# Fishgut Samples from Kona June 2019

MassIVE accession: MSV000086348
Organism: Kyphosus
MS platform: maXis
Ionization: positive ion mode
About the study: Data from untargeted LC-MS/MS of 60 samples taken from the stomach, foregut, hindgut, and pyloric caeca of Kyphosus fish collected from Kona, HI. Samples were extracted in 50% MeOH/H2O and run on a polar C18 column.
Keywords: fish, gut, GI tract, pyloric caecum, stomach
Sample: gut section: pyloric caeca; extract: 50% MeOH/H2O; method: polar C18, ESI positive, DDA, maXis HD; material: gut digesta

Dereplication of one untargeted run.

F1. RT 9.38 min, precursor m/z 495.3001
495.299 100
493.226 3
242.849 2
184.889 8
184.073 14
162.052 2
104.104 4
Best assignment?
No annotation.

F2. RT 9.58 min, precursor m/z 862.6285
845.615 7
844.613 17
522.520 7
521.513 26
520.510 67 C34H66NO2+
504.512 4
503.499 4
502.496 15
284.812 4
283.280 5
282.278 16
265.272 17
264.270 100 C18H34N+
252.270 12 C17H34N+
208.001 4
80.948 4
Annotation?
C46H87NO13, seen as [M+H]+: Hex2Cer 18:1;O2/16:0. Class: dihexosylceramide.

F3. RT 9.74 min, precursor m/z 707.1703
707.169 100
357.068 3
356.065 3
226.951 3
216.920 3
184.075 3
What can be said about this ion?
No annotation.
